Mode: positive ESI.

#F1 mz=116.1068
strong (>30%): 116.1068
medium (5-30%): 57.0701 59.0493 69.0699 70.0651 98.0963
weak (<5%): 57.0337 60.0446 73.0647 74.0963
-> The ion is C6H14NO+. (p = 1.00). tR 1.6 min.
Peaks:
  116.1068 = precursor
  98.0963 = C6H12N+
  74.0963 = C4H12N+
  73.0647 = C4H9O+
  70.0651 = C4H8N+
  69.0699 = C5H9+
  60.0446 = C2H6NO+
  59.0493 = C3H7O+
  57.0701 = C4H9+
  57.0337 = C3H5O+

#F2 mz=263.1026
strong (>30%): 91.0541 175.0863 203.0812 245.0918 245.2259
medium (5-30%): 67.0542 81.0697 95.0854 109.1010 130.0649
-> Ion C13H15N2O4+, likely [M+H]+ of C13H14N2O4; structure open. Class: Carboxylic acids and derivatives. (p = 0.98). tR 1.6 min.
Ranked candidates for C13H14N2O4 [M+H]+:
  O=C(O)CC1NC(=O)C(Cc2ccccc2)NC1=O (0.46)
  not listed (0.54)
Peaks:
  245.0918 = C13H13N2O3+
  203.0812 = C11H11N2O2+
  175.0863 = C10H11N2O+
  130.0649 = C9H8N+
  95.0854 = C7H11+
  91.0541 = C7H7+
  81.0697 = C6H9+
  67.0542 = C5H7+

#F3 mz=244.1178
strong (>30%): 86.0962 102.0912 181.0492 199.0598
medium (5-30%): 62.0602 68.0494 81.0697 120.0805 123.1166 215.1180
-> The ion is C11H18NO5+. (p = 0.98). tR 1.8 min.
Peaks:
  199.0598 = C9H11O5+
  181.0492 = C9H9O4+
  123.1166 = C9H15+
  81.0697 = C6H9+

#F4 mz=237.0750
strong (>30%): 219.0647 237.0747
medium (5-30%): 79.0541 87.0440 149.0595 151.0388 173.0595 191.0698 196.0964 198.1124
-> Ion C12H13O5+, likely [M+H]+ of C12H12O5; structure open. (p = 0.72). tR 2.0 min.
Peaks:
  237.0747 = precursor
  219.0647 = C12H11O4+
  191.0698 = C11H11O3+
  173.0595 = C11H9O2+
  151.0388 = C8H7O3+
  149.0595 = C9H9O2+
  87.0440 = C4H7O2+
  79.0541 = C6H7+

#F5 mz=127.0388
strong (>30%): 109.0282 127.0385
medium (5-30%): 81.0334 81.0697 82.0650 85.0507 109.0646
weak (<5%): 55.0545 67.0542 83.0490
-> The ion is C6H7O3+. (p = 1.00). tR 2.1 min.
Peaks:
  127.0385 = precursor
  109.0282 = C6H5O2+
  83.0490 = C5H7O+
  81.0334 = C5H5O+
  55.0545 = C4H7+

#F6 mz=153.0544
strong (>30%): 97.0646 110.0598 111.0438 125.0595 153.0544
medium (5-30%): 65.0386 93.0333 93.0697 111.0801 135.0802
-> The ion is C8H9O3+. (p = 1.00). tR 2.5 min.
Peaks:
  153.0544 = precursor
  125.0595 = C7H9O2+
  111.0438 = C6H7O2+
  97.0646 = C6H9O+
  93.0333 = C6H5O+
  65.0386 = C5H5+

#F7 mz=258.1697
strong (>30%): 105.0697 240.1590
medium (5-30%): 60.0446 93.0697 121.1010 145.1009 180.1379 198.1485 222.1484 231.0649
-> Ion C13H24NO4+, likely [M+H]+ of C13H23NO4; structure open. (p = 0.84). tR 2.3 min.
Peaks:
  240.1590 = C13H22NO3+
  222.1484 = C13H20NO2+
  198.1485 = C11H20NO2+
  180.1379 = C11H18NO+
  145.1009 = C11H13+
  105.0697 = C8H9+
  93.0697 = C7H9+
  60.0446 = C2H6NO+

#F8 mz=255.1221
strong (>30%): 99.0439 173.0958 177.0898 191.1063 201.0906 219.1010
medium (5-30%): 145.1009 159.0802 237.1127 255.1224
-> Ion C13H19O5+, likely [M+H]+ of C13H18O5; structure open. (p = 0.94). tR 2.3 min.
Peaks:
  255.1224 = precursor
  219.1010 = C13H15O3+
  201.0906 = C13H13O2+
  191.1063 = C12H15O2+
  177.0898 = C11H13O2+
  173.0958 = C12H13O+
  159.0802 = C11H11O+
  145.1009 = C11H13+
  99.0439 = C5H7O2+

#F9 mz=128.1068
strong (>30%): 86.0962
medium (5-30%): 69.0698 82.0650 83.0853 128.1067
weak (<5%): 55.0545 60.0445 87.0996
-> The ion is C7H14NO+. (p = 1.00). tR 2.3 min.
Ranked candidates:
  3-Amino-5-methylhexanoic acid, CC(C)CC(N)CC(=O)O as [M+H-H2O]+ (0.24)
  4-butylazetidin-2-one, CCCCC1CC(=O)N1 as [M+H]+ (0.05)
  3-Amino-4-methylhexanoic acid, CCC(C)C(N)CC(=O)O as [M+H-H2O]+ (0.04)
  4-(2-methylpropyl)azetidin-2-one, CC(C)CC1CC(=O)N1 as [M+H]+ (0.03)
  not listed (0.64)
Peaks:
  128.1067 = precursor
  86.0962 = C5H12N+
  83.0853 = C6H11+
  82.0650 = C5H8N+
  69.0698 = C5H9+
  60.0445 = C2H6NO+
  55.0545 = C4H7+

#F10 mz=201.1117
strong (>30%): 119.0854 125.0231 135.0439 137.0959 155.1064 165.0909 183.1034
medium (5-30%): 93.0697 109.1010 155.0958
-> The ion is C10H17O4+. (p = 0.99). tR 2.3 min.
Peaks:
  165.0909 = C10H13O2+
  155.1064 = C9H15O2+
  137.0959 = C9H13O+
  135.0439 = C8H7O2+
  119.0854 = C9H11+
  109.1010 = C8H13+
  93.0697 = C7H9+

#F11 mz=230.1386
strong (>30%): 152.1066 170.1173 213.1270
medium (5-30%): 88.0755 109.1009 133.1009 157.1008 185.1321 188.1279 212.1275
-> The ion is C11H20NO4+. (p = 1.00). tR 2.6 min.
Peaks:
  212.1275 = C11H18NO3+
  188.1279 = C9H18NO3+
  170.1173 = C9H16NO2+
  152.1066 = C9H14NO+
  109.1009 = C8H13+
  88.0755 = C4H10NO+

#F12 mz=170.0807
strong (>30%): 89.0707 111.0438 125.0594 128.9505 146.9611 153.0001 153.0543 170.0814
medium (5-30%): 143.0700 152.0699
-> The ion is C8H12NO3+. (p = 0.99). tR 1.9 min.
Peaks:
  170.0814 = precursor
  153.0543 = C8H9O3+
  152.0699 = C8H10NO2+
  143.0700 = C7H11O3+
  125.0594 = C7H9O2+
  111.0438 = C6H7O2+

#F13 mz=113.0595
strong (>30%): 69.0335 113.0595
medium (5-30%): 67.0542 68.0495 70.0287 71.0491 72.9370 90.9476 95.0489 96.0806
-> The ion is C6H9O2+. (p = 1.00). tR 2.1 min.
Ranked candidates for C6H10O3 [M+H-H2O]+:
  (Hydroxyethyl)methacrylate, C=C(C)C(=O)OCCO (0.14)
  not listed (0.86)
Peaks:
  113.0595 = precursor
  95.0489 = C6H7O+
  71.0491 = C4H7O+
  69.0335 = C4H5O+
  67.0542 = C5H7+

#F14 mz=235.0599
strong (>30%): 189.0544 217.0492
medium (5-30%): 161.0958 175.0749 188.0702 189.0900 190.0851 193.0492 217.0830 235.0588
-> Ion C12H11O5+, likely [M+H]+ of C12H10O5; structure open. (p = 0.91). tR 2.3 min.
Ranked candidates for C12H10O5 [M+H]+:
  Cc1cc(=O)c2c(CC(=O)O)cc(O)cc2o1 (0.12)
  Anhydrobrazilic Acid, COc1ccc2c(=O)c(CC(=O)O)coc2c1 (0.08)
  6-acetyl-5,7-dihydroxy-2-methylchromen-4-one, CC(=O)c1c(O)cc2oc(C)cc(=O)c2c1O (0.04)
  not listed (0.76)
Peaks:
  235.0588 = precursor
  217.0492 = C12H9O4+
  193.0492 = C10H9O4+
  189.0544 = C11H9O3+

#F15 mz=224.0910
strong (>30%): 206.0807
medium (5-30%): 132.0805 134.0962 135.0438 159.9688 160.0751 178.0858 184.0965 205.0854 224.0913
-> Ion C11H14NO4+, likely [M+H]+ of C11H13NO4; structure open. (p = 0.86). tR 2.7 min.
Peaks:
  224.0913 = precursor
  206.0807 = C11H12NO3+
  178.0858 = C10H12NO2+
  160.0751 = C10H10NO+
  135.0438 = C8H7O2+
  134.0962 = C9H12N+
  132.0805 = C9H10N+

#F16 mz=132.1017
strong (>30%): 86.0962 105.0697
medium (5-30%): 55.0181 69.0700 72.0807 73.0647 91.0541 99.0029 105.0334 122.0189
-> Ion C6H14NO2+, likely [M+H]+ of C6H13NO2; structure open. Class: Carboxylic acids and derivatives. (p = 0.97). tR 1.5 min.
Ranked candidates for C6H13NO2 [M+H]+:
  Leucine, CC(C)CC(N)C(=O)O (0.15)
  Isoleucine, CCC(C)C(N)C(=O)O (0.04)
  Norleucine, CCCCC(N)C(=O)O (0.04)
  not listed (0.77)
Peaks:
  86.0962 = C5H12N+
  73.0647 = C4H9O+
  72.0807 = C4H10N+
  69.0700 = C5H9+
  55.0181 = C3H3O+

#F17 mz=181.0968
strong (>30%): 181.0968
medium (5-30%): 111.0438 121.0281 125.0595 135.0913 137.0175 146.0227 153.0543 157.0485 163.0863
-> The ion is C9H13N2O2+. (p = 1.00). tR 2.1 min.
Peaks:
  181.0968 = precursor
  163.0863 = C9H11N2O+
  135.0913 = C8H11N2+
  125.0595 = C7H9O2+
  121.0281 = C7H5O2+
  111.0438 = C6H7O2+

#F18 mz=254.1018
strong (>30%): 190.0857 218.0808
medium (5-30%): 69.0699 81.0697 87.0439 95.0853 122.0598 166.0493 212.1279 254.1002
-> The ion is C12H16NO5+. (p = 0.99). tR 2.0 min.
Peaks:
  254.1002 = precursor
  218.0808 = C12H12NO3+
  190.0857 = C11H12NO2+
  166.0493 = C8H8NO3+
  122.0598 = C7H8NO+
  95.0853 = C7H11+
  87.0439 = C4H7O2+
  81.0697 = C6H9+
  69.0699 = C5H9+

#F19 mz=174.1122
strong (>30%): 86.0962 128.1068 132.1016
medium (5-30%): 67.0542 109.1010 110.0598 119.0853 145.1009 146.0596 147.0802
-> C8H15NO3, [M+H]+: N-acetyl-l-leucine or an isomer (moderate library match). CC(=O)NC(CC(C)C)C(=O)O Could also be N-Acetyl-D-allo-isoleucine (CCC(C)C(N=C(C)O)C(=O)O). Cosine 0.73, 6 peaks. tR 2.6 min.
Peaks:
  132.1016 = C6H14NO2+
  128.1068 = C7H14NO+
  86.0962 = C5H12N+

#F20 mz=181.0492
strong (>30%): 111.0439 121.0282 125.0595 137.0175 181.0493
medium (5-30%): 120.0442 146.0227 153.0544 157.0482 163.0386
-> The ion is C9H9O4+. (p = 1.00). tR 1.8 min.
Peaks:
  181.0493 = precursor
  163.0386 = C9H7O3+
  153.0544 = C8H9O3+
  125.0595 = C7H9O2+
  121.0282 = C7H5O2+
  111.0439 = C6H7O2+

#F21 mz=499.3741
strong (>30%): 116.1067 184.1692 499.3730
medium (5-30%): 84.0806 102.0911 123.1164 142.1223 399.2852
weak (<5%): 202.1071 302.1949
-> Ion C27H51N2O6+, likely [M+H]+ of C27H50N2O6; structure open. (p = 0.94). tR 2.2 min.
Peaks:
  499.3730 = precursor
  399.2852 = C21H39N2O5+
  302.1949 = C15H28NO5+
  202.1071 = C9H16NO4+
  184.1692 = C11H22NO+
  142.1223 = C8H16NO+
  123.1164 = C9H15+
  116.1067 = C6H14NO+
  102.0911 = C5H12NO+
  84.0806 = C5H10N+

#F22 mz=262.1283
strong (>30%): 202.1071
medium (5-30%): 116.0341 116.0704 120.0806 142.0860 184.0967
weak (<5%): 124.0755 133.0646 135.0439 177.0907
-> Ion C11H20NO6+, likely [M+H]+ of C11H19NO6; structure open. (p = 0.97). tR 2.4 min.
Ranked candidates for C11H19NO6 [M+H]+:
  CC(=O)OCC(C)(C)C(O)C(=O)NCCC(=O)O (in silico) (0.12)
  CC(=O)OC(=O)CCNC(=O)C(O)C(C)(C)CO (0.05)
  not listed (0.83)
Peaks:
  202.1071 = C9H16NO4+
  184.0967 = C9H14NO3+
  142.0860 = C7H12NO2+
  135.0439 = C8H7O2+
  133.0646 = C9H9O+
  124.0755 = C7H10NO+
  120.0806 = C8H10N+
  116.0704 = C5H10NO2+
  116.0341 = C4H6NO3+

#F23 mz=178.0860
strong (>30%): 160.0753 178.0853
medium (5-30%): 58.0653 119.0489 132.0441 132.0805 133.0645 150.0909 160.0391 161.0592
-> The ion is C10H12NO2+. (p = 1.00). tR 1.7 min.
Ranked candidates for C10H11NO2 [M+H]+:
  5-Hydroxytryptophol, OCCc1c[nH]c2ccc(O)cc12 (0.11)
  2-(1H-indol-3-yl)ethane-1,1-diol, OC(O)Cc1c[nH]c2ccccc12 (0.04)
  not listed (0.85)
Peaks:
  178.0853 = precursor
  161.0592 = C10H9O2+
  160.0753 = C10H10NO+
  150.0909 = C9H12NO+
  133.0645 = C9H9O+
  132.0805 = C9H10N+
  132.0441 = C8H6NO+
  119.0489 = C8H7O+
  58.0653 = C3H8N+

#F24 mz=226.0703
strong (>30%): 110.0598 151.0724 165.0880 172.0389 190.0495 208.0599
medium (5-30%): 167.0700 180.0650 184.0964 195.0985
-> Ion C10H12NO5+, likely [M+H]+ of C10H11NO5; structure open. (p = 0.99). tR 1.7 min.
Ranked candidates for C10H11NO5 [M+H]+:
  O=C(O)CC(O)C(=O)Nc1ccccc1O (in silico) (0.07)
  O=C(CC(O)C(=O)O)Nc1ccccc1O (in silico) (0.03)
  not listed (0.90)
Peaks:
  208.0599 = C10H10NO4+
  190.0495 = C10H8NO3+
  180.0650 = C9H10NO3+
  172.0389 = C10H6NO2+
  167.0700 = C9H11O3+
  110.0598 = C6H8NO+

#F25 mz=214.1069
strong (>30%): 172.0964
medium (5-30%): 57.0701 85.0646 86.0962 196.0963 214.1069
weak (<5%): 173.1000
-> Ion C10H16NO4+, likely [M+H]+ of C10H15NO4; structure open. (p = 0.71). tR 1.7 min.
Peaks:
  214.1069 = precursor
  196.0963 = C10H14NO3+
  172.0964 = C8H14NO3+
  86.0962 = C5H12N+
  85.0646 = C5H9O+
  57.0701 = C4H9+

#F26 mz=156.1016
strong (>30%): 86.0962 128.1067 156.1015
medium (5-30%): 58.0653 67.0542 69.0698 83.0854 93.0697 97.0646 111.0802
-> Tentative: Bemegride (C8H13NO2, [M+H]+), O=C1CC(C)(CC)CC(=O)N1, or a close isomer. (Organoheterocyclic compounds > Piperidines). tR 2.5 min.
Peaks:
  156.1015 = precursor
  128.1067 = C7H14NO+
  111.0802 = C7H11O+
  97.0646 = C6H9O+
  93.0697 = C7H9+
  86.0962 = C5H12N+
  83.0854 = C6H11+
  69.0698 = C5H9+
  67.0542 = C5H7+

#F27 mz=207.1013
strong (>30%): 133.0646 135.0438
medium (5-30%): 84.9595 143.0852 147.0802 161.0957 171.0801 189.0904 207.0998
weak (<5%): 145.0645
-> The ion is C12H15O3+. (p = 1.00). tR 2.6 min.
Peaks:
  207.0998 = precursor
  189.0904 = C12H13O2+
  171.0801 = C12H11O+
  161.0957 = C11H13O+
  147.0802 = C10H11O+
  145.0645 = C10H9O+
  143.0852 = C11H11+
  135.0438 = C8H7O2+
  133.0646 = C9H9O+

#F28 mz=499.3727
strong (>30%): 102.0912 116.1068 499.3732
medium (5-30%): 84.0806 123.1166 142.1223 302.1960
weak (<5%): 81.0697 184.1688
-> Ion C27H51N2O6+, likely [M+H]+ of C27H50N2O6; structure open. (p = 0.97). tR 2.6 min.
Peaks:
  499.3732 = precursor
  302.1960 = C15H28NO5+
  184.1688 = C11H22NO+
  142.1223 = C8H16NO+
  123.1166 = C9H15+
  116.1068 = C6H14NO+
  102.0912 = C5H12NO+
  84.0806 = C5H10N+
  81.0697 = C6H9+

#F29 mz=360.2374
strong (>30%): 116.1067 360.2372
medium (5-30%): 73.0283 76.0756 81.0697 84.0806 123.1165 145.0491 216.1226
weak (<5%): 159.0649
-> Ion C18H34NO6+, likely [M+H]+ of C18H33NO6; structure open. (p = 0.94). tR 2.2 min.
Peaks:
  360.2372 = precursor
  216.1226 = C10H18NO4+
  159.0649 = C7H11O4+
  145.0491 = C6H9O4+
  123.1165 = C9H15+
  116.1067 = C6H14NO+
  84.0806 = C5H10N+
  81.0697 = C6H9+
  76.0756 = C3H10NO+
  73.0283 = C3H5O2+

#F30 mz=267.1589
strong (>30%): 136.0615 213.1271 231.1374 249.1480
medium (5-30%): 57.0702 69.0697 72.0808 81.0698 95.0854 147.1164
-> The ion is C15H23O4+. (p = 0.99). tR 2.1 min.
Peaks:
  249.1480 = C15H21O3+
  231.1374 = C15H19O2+
  213.1271 = C15H17O+
  95.0854 = C7H11+
  81.0698 = C6H9+
  69.0697 = C5H9+
  57.0702 = C4H9+

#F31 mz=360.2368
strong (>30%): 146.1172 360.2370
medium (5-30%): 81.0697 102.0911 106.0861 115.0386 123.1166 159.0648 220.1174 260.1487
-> Ion C18H34NO6+, likely [M+H]+ of C18H33NO6; structure open. (p = 0.97). tR 2.6 min.
Ranked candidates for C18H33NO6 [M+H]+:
  COC(=O)CCC(=O)OCCOCCN1C(C)(C)CC(O)CC1(C)C (in silico) (0.13)
  COC(=O)CCC(=O)OC1CC(C)(C)N(OCC(C)(C)O)C(C)(C)C1 (0.07)
  not listed (0.80)
Peaks:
  360.2370 = precursor
  260.1487 = C12H22NO5+
  220.1174 = C9H18NO5+
  159.0648 = C7H11O4+
  146.1172 = C7H16NO2+
  123.1166 = C9H15+
  115.0386 = C5H7O3+
  106.0861 = C4H12NO2+
  102.0911 = C5H12NO+
  81.0697 = C6H9+

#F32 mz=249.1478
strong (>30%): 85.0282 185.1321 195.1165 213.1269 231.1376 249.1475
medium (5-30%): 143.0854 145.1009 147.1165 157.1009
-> The ion is C15H21O3+. Class: Prenol lipids. (p = 1.00). tR 1.8 min.
Peaks:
  249.1475 = precursor
  231.1376 = C15H19O2+
  213.1269 = C15H17O+
  195.1165 = C15H15+
  185.1321 = C14H17+
  157.1009 = C12H13+
  145.1009 = C11H13+
  143.0854 = C11H11+
  85.0282 = C4H5O2+

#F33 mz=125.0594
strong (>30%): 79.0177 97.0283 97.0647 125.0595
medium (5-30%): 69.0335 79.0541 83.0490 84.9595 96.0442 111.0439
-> The ion is C7H9O2+. (p = 1.00). tR 2.5 min.
Peaks:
  125.0595 = precursor
  111.0439 = C6H7O2+
  97.0647 = C6H9O+
  97.0283 = C5H5O2+
  83.0490 = C5H7O+
  79.0541 = C6H7+
  79.0177 = C5H3O+
  69.0335 = C4H5O+

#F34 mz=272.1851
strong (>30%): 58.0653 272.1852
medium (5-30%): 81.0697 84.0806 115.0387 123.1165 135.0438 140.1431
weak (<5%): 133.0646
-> Ion C14H26NO4+, likely [M+H]+ of C14H25NO4; structure open. Class: Fatty Acyls. (p = 0.95). tR 2.4 min.
Ranked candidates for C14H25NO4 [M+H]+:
  COC(=O)CCC(=O)OC1CC(C)(C)NC(C)(C)C1 (0.25)
  CC1(C)CC(OC(=O)CCCC(=O)O)CC(C)(C)N1 (0.23)
  CC(CC(=O)OC1CC(C)(C)NC(C)(C)C1)C(=O)O (0.04)
  not listed (0.48)
Peaks:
  272.1852 = precursor
  140.1431 = C9H18N+
  135.0438 = C8H7O2+
  133.0646 = C9H9O+
  123.1165 = C9H15+
  115.0387 = C5H7O3+
  84.0806 = C5H10N+
  81.0697 = C6H9+
  58.0653 = C3H8N+

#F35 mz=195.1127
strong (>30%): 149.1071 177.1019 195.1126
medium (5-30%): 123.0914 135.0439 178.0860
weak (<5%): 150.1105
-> The ion is C10H15N2O2+. (p = 0.99). tR 2.6 min.
Ranked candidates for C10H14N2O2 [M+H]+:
  3-ethyl-4-(1H-imidazol-5-ylmethyl)oxolan-2-one, CCC1C(=O)OCC1Cc1cnc[nH]1 (0.11)
  Laccarin, CC(O)=C1C(O)=NC2C1=NCCC2C (0.07)
  3-(4,5,6,7-tetrahydro-1H-benzimidazol-2-yl)propanoic acid, O=C(O)CCc1nc2c([nH]1)CCCC2 (0.04)
  not listed (0.78)
Peaks:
  195.1126 = precursor
  178.0860 = C10H12NO2+
  177.1019 = C10H13N2O+
  149.1071 = C9H13N2+
  135.0439 = C8H7O2+
  123.0914 = C7H11N2+

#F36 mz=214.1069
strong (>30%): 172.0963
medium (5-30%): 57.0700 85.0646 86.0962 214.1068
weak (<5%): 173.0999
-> Ion C10H16NO4+, likely [M+H]+ of C10H15NO4; structure open. (p = 0.79). tR 2.2 min.
Peaks:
  214.1068 = precursor
  172.0963 = C8H14NO3+
  86.0962 = C5H12N+
  85.0646 = C5H9O+
  57.0700 = C4H9+

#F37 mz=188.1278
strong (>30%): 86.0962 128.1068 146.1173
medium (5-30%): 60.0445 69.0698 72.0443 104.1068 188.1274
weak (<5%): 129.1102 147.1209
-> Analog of N-(5-acetamidopentyl)acetamide (CC(=O)NCCCCCNC(C)=O); mass difference +0.9840, +O -HN. 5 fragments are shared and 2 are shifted. Ion C9H18NO3+, neutral C9H17NO3. Reads as NH replaced by O (such as amide to acid). The formula is firmer than the structure. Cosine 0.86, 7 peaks. tR 2.7 min.
Peaks:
  188.1274 = precursor
  146.1173 = C7H16NO2+
  128.1068 = C7H14NO+
  104.1068 = C5H14NO+
  86.0962 = C5H12N+
  72.0443 = C3H6NO+
  69.0698 = C5H9+
  60.0445 = C2H6NO+

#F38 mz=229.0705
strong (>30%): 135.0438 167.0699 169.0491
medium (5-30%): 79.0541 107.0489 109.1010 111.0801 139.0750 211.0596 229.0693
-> Ion C10H13O6+, likely [M+H]+ of C10H12O6; structure open. (p = 0.94). tR 2.2 min.
Ranked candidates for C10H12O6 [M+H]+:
  COc1cc(C(O)CC(=O)O)oc(=O)c1C (0.12)
  not listed (0.88)
Peaks:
  229.0693 = precursor
  211.0596 = C10H11O5+
  169.0491 = C8H9O4+
  167.0699 = C9H11O3+
  139.0750 = C8H11O2+
  135.0438 = C8H7O2+
  111.0801 = C7H11O+
  107.0489 = C7H7O+
  79.0541 = C6H7+

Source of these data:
Sample origin: Alternaria
Mass spectrometer: Q Exactive
Study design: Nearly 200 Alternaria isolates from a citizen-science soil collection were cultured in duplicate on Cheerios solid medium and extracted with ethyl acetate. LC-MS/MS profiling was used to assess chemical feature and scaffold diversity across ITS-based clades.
Extract: ethyl acetate
Method: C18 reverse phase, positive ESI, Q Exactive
Material: fungal culture extract
Time: 3 weeks
Project: Chemical and Genetic Fungal Diversity
MassIVE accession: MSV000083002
